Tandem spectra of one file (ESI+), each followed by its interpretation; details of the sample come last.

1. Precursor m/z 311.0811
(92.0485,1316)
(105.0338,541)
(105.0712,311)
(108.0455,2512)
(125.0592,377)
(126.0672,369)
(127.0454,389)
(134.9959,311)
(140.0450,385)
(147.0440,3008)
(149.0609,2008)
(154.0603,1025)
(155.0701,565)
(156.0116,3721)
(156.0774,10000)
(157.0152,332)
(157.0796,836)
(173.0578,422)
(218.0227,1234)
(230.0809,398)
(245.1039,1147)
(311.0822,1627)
Tentative: Sulfadimethoxine (C12H14N4O4S, [M+H]+), COc1cc(NS(=O)(=O)c2ccc(N)cc2)nc(OC)n1, or a close isomer. Alternative with the same formula: Sulfadoxine (COc1ncnc(NS(=O)(=O)c2ccc(N)cc2)c1OC). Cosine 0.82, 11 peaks. It comes off at 4.5 min.
Fragment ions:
  92.0485: C6H6N+
  154.0603: C6H8N3O2+
  155.0701: C8H11O3+
  156.0116: C6H6NO2S+
  156.0774: C6H10N3O2+
  218.0227: C6H8N3O4S+ (C6H7N lost)
  245.1039: C12H13N4O2+ (H2O2S lost)
  311.0822: C12H15N4O4S+ (precursor)

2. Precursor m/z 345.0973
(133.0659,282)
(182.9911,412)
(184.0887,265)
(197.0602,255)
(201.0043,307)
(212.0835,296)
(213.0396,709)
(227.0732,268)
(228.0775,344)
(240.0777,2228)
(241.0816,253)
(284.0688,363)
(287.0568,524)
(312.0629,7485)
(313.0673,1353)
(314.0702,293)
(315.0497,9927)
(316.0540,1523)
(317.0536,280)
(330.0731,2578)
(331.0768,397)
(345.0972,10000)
Tentative: Nevadensin (C18H16O7, [M+H]+), COc1ccc(-c2cc(=O)c3c(O)c(OC)c(O)c(OC)c3o2)cc1, or a close isomer. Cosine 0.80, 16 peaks. It comes off at 5.8 min.
Fragment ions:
  197.0602: C13H9O2+
  213.0396: C9H9O6+
  287.0568: C15H11O6+ (C3H6O lost)
  312.0629: C17H12O6+•
  315.0497: C16H11O7+ (C2H6 lost)
  330.0731: C17H14O7+•
  345.0972: C18H17O7+ (precursor)

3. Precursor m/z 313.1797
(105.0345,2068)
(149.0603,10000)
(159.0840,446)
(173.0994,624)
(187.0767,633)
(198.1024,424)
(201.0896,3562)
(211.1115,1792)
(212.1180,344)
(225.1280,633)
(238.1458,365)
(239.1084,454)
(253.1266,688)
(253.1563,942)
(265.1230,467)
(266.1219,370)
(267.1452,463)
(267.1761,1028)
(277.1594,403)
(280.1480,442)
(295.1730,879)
The ion is C20H25O3+. Confidence 0.99. It comes off at 6.2 min.
Fragment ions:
  105.0345: C7H5O+
  149.0603: C9H9O2+
  201.0896: C13H13O2+
  211.1115: C15H15O+
  225.1280: C16H17O+ (C4H8O2 lost)
  265.1230: C18H17O2+ (C2H8O lost)
  277.1594: C20H21O+ (2 H2O lost)
Ranked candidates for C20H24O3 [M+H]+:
  CC(=O)c1cc2c(cc1O)CCC1C2CCC2(C)C(=O)CCC12: 11%
  none of these: 89%

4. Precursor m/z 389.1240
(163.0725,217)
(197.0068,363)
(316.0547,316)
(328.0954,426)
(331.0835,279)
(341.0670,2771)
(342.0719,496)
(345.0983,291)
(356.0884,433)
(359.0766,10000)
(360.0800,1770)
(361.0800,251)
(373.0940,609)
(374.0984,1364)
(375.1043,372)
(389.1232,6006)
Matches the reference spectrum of 5-Demethylnobiletin. Formula C20H20O8, ion [M+H]+, structure c1(=O)cc(-c2ccc(OC)c(OC)c2)oc2c(OC)c(OC)c(OC)c(O)c12. It comes off at 6.3 min.
Fragment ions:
  197.0068: C8H5O6+
  341.0670: C18H13O7+ (C2H8O lost)
  345.0983: C18H17O7+ (C2H4O lost)
  359.0766: C18H15O8+ (C2H6 lost)
  373.0940: C19H17O8+ (CH4 lost)
  374.0984: C19H18O8+•
  389.1232: C20H21O8+ (precursor)

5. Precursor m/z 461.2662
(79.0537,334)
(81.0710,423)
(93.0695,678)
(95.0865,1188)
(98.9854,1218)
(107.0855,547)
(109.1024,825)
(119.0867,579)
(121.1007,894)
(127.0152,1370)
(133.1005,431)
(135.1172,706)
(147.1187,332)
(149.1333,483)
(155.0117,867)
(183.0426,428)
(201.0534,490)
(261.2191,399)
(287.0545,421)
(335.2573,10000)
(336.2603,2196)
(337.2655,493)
Ion C23H42O7P+, likely [M+H]+ of C23H41O7P; structure open. Confidence 1.00. It comes off at 7.1 min.
Fragment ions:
  93.0695: C7H9+
  95.0865: C7H11+
  107.0855: C8H11+
  121.1007: C9H13+
  127.0152: C2H8O4P+
  133.1005: C10H13+
  135.1172: C10H15+
  149.1333: C11H17+
  183.0426: C5H12O5P+
  335.2573: C21H35O3+
Ranked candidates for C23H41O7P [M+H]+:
  CCC=CCC=CCC=CCCCCCCCC(=O)OCC(O)COP(=O)(O)OCC: 44%
  CCC=CCC=CCC=CCCCCCCCC(=O)OC(CO)COP(=O)(O)OCC (in silico): 4%
  none of these: 52%

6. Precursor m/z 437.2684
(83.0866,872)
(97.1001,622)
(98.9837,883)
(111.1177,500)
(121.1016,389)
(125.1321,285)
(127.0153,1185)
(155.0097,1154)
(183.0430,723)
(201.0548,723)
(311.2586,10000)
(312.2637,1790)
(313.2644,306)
Ion C21H42O7P+, likely [M+H]+ of C21H41O7P; structure open. Confidence 0.99. It comes off at 7.6 min.
Fragment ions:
  83.0866: C6H11+
  97.1001: C7H13+
  98.9837: H4O4P+
  111.1177: C8H15+
  127.0153: C2H8O4P+
  155.0097: C3H8O5P+
  311.2586: C19H35O3+
Ranked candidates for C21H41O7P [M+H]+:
  CCCCCCC=CCCCCCCCC(=O)OCC(O)COP(=O)(O)OCC (in silico): 19%
  none of these: 81%

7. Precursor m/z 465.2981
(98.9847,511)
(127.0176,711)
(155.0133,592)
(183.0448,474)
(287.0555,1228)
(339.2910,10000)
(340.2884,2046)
Ion C23H46O7P+, likely [M+H]+ of C23H45O7P; structure open. Confidence 0.97. It comes off at 8.0 min.
Fragment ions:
  98.9847: H4O4P+
  339.2910: C21H39O3+
Ranked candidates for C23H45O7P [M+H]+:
  CCCCCCCCC=CCCCCCCCC(=O)OCC(O)COP(=O)(O)OCC: 48%
  CCCCCCCCC=CCCCCCCCC(=O)OCC(O)COP(=O)(OC)OC: 19%
  none of these: 33%

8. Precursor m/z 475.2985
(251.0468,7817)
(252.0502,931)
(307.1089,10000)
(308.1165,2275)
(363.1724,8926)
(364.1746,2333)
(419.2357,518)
Ion C28H44O4P+, likely [M+H]+ of C28H43O4P; structure open. Confidence 0.90. It comes off at 8.4 min.
Fragment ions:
  251.0468: C12H12O4P+
  307.1089: C16H20O4P+
  308.1165: C16H21O4P+•
  363.1724: C20H28O4P+
  419.2357: C24H36O4P+ (C4H8 lost)
Ranked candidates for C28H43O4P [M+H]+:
  bis(2,4-ditert-butylphenyl) hydrogen phosphate, CC(C)(C)c1ccc(OP(=O)(O)Oc2ccc(C(C)(C)C)cc2C(C)(C)C)c(C(C)(C)C)c1: 30%
  bis(2,6-ditert-butylphenyl) hydrogen phosphate, CC(C)(C)c1cccc(C(C)(C)C)c1OP(=O)(O)Oc1c(C(C)(C)C)cccc1C(C)(C)C: 7%
  CC(C)(C)CC(C)(C)c1ccc(OP(=O)(O)Oc2ccc(C(C)(C)CC(C)(C)C)cc2)cc1: 4%
  bis(3,5-ditert-butylphenyl) hydrogen phosphate, CC(C)(C)c1cc(OP(=O)(O)Oc2cc(C(C)(C)C)cc(C(C)(C)C)c2)cc(C(C)(C)C)c1: 3%
  none of these: 56%

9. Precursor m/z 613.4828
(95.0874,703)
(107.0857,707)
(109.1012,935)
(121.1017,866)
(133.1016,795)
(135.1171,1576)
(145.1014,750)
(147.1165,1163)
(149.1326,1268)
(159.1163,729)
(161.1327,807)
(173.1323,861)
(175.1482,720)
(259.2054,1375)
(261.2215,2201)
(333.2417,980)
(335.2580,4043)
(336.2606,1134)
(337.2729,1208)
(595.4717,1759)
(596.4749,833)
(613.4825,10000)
Ion C39H65O5+, likely [M+H]+ of C39H64O5; structure open. Confidence 0.95. It comes off at 9.6 min.
Fragment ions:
  107.0857: C8H11+
  109.1012: C8H13+
  121.1017: C9H13+
  133.1016: C10H13+
  135.1171: C10H15+
  145.1014: C11H13+
  147.1165: C11H15+
  149.1326: C11H17+
  159.1163: C12H15+
  161.1327: C12H17+
  173.1323: C13H17+
  175.1482: C13H19+
  259.2054: C18H27O+
  261.2215: C18H29O+
  333.2417: C21H33O3+
  335.2580: C21H35O3+
  337.2729: C21H37O3+
  595.4717: C39H63O4+ (H2O lost)
  613.4825: C39H65O5+ (precursor)

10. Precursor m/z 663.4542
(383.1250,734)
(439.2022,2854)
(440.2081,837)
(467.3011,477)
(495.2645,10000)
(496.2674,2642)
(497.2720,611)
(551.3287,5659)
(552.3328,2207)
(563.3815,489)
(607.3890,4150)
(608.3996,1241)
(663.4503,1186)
Tris(2,4-di-tert-butylphenyl)phosphate, C42H63O4P, [M+H]+, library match (level 2). SMILES CC(C)(C)c1ccc(OP(=O)(Oc2ccc(C(C)(C)C)cc2C(C)(C)C)Oc2ccc(C(C)(C)C)cc2C(C)(C)C)c(C(C)(C)C)c1. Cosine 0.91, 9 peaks. It comes off at 11.9 min.
Fragment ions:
  439.2022: C26H32O4P+
  495.2645: C30H40O4P+
  551.3287: C34H48O4P+
  607.3890: C38H56O4P+ (C4H8 lost)
  608.3996: C38H57O4P+•
  663.4503: C42H64O4P+ (precursor)

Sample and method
Source given for the study: food metagenome
Acquired on: maXis
Material: food
Method: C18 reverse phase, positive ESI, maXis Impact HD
Extract: ethanol-water
Title: GFOP - Food - Plate1-26;28
Accession: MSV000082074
